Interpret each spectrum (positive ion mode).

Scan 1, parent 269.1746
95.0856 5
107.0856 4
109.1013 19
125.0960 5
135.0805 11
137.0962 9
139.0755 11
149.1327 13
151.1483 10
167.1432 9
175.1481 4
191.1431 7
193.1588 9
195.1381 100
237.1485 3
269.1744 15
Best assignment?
C15H25O4+; most likely C15H24O4 as [M+H]+. No structure assigned. (p = 0.91). Observed at 296 s.
Peak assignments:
  269.1744 = precursor
  195.1381 = C12H19O2+ (C3H6O2 lost)
  193.1588 = C13H21O+ (C2H4O3 lost)
  191.1431 = C13H19O+ (C2H6O3 lost)
  175.1481 = C13H19+ (C2H6O4 lost)
  167.1432 = C11H19O+
  151.1483 = C11H19+
  149.1327 = C11H17+
  139.0755 = C8H11O2+
  137.0962 = C9H13O+
  135.0805 = C9H11O+
  125.0960 = C8H13O+
  109.1013 = C8H13+
  95.0856 = C7H11+

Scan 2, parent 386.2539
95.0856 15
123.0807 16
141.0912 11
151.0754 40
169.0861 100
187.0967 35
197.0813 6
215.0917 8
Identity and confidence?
Ion formula C20H36NO6+; adduct and structure open. (p = 0.95). Observed at 296 s.
Peak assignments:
  215.0917 = C10H15O5+
  197.0813 = C10H13O4+
  187.0967 = C9H15O4+
  169.0861 = C9H13O3+
  151.0754 = C9H11O2+
  141.0912 = C8H13O2+
  123.0807 = C8H11O+
  95.0856 = C7H11+

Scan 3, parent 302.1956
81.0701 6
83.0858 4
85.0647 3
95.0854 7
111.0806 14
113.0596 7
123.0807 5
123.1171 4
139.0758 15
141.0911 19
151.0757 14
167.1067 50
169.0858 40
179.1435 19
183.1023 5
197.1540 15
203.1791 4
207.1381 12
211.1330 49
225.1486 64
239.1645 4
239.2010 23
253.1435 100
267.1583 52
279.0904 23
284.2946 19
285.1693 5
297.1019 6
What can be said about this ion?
C15H28NO5+; most likely C15H24O5 as [M+NH4]+. No structure assigned. (p = 0.98). Observed at 302 s.
Peak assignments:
  285.1693 = C15H25O5+ (NH3 lost)
  267.1583 = C15H23O4+ (H2O + NH3 lost)
  253.1435 = C14H21O4+ (CH7NO lost)
  225.1486 = C13H21O3+ (C2H7NO2 lost)
  211.1330 = C12H19O3+ (C3H9NO2 lost)
  207.1381 = C13H19O2+ (C2H9NO3 lost)
  197.1540 = C12H21O2+
  183.1023 = C10H15O3+
  179.1435 = C12H19O+
  169.0858 = C9H13O3+
  167.1067 = C10H15O2+
  151.0757 = C9H11O2+
  141.0911 = C8H13O2+
  139.0758 = C8H11O2+
  123.0807 = C8H11O+
  113.0596 = C6H9O2+
  111.0806 = C7H11O+
  95.0854 = C7H11+
  83.0858 = C6H11+
  81.0701 = C6H9+

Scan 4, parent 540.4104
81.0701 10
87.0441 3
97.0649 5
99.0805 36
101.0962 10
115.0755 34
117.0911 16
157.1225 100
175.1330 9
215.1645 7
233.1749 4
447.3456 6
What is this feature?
C27H58NO9+; most likely C27H54O9 as [M+NH4]+. No structure assigned. Likely class: Organooxygen compounds. (p = 0.97). Observed at 302 s.
Ranked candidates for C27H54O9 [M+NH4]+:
  C=CCOCC(C)OCC(C)OCC(C)OCC(C)OCC(C)OCC(C)OCC(C)OCC(C)O (in silico) (0.20)
  something else (0.80)
Peak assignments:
  233.1749 = C12H25O4+
  215.1645 = C12H23O3+
  175.1330 = C9H19O3+
  157.1225 = C9H17O2+
  117.0911 = C6H13O2+
  115.0755 = C6H11O2+
  101.0962 = C6H13O+
  99.0805 = C6H11O+
  97.0649 = C6H9O+
  81.0701 = C6H9+

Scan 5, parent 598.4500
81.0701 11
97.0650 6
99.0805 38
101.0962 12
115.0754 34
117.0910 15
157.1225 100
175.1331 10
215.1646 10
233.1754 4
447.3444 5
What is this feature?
C30H64NO10+; most likely C30H60O10 as [M+NH4]+. No structure assigned. Likely class: Organooxygen compounds. (p = 0.91). Observed at 310 s.
Ranked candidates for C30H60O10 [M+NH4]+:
  C=CCOCC(C)OCC(C)OCC(C)OCC(C)OCC(C)OCC(C)OCC(C)OCC(C)OCC(C)O (in silico) (0.16)
  C=CCOC(C)COC(C)COC(C)COC(C)COC(C)COC(C)COC(C)COC(C)COC(C)CO (in silico) (0.04)
  1,5,9,13,17,21,25,29,33,37-decaoxacyclotetracontane, C1COCCCOCCCOCCCOCCCOCCCOCCCOCCCOCCCOCCCOC1 (0.03)
  something else (0.77)
Peak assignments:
  215.1646 = C12H23O3+
  175.1331 = C9H19O3+
  157.1225 = C9H17O2+
  117.0910 = C6H13O2+
  115.0754 = C6H11O2+
  101.0962 = C6H13O+
  99.0805 = C6H11O+
  97.0650 = C6H9O+
  81.0701 = C6H9+

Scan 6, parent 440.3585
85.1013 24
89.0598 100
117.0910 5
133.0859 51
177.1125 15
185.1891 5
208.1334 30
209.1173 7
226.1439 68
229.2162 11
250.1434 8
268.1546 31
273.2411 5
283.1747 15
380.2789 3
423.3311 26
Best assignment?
Ion formula C22H50NO7+; adduct and structure open. Likely class: Organooxygen compounds. (p = 0.98). Observed at 312 s.
Peak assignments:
  423.3311 = C22H47O7+ (NH3 lost)
  283.1747 = C12H27O7+
  229.2162 = C14H29O2+
  226.1439 = C12H20NO3+
  209.1173 = C12H17O3+
  208.1334 = C12H18NO2+
  185.1891 = C12H25O+
  177.1125 = C8H17O4+
  133.0859 = C6H13O3+
  117.0910 = C6H13O2+
  89.0598 = C4H9O2+
  85.1013 = C6H13+

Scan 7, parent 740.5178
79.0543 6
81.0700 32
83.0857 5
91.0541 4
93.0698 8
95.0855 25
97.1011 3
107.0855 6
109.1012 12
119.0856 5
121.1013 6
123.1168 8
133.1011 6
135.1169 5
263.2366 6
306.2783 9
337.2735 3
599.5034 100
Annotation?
Ion formula C41H75NO8P+; adduct and structure open. Likely class: Glycerophospholipids. (p = 1.00). Observed at 323 s.
Peak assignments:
  599.5034 = C39H67O4+
  306.2783 = C20H36NO+
  263.2366 = C18H31O+
  135.1169 = C10H15+
  133.1011 = C10H13+
  123.1168 = C9H15+
  121.1013 = C9H13+
  119.0856 = C9H11+
  109.1012 = C8H13+
  107.0855 = C8H11+
  95.0855 = C7H11+
  93.0698 = C7H9+
  91.0541 = C7H7+
  83.0857 = C6H11+
  81.0700 = C6H9+
  79.0543 = C6H7+

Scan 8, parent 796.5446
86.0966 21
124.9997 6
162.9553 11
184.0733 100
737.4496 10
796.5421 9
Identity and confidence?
C44H79NO9P+; most likely C44H78NO9P as [M+H]+. No structure assigned. Likely class: Glycerophospholipids. (p = 0.94). Observed at 328 s.
Peak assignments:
  796.5421 = precursor
  184.0733 = C5H15NO4P+
  124.9997 = C2H6O4P+
  86.0966 = C5H12N+

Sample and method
Organism or sample type: Zea mays
MS platform: Q-Exactive
Preparation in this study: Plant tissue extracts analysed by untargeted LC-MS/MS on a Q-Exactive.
Material: root
Time: time point T4
Treatment: uninoculated control
Study: Corn Time Laps II
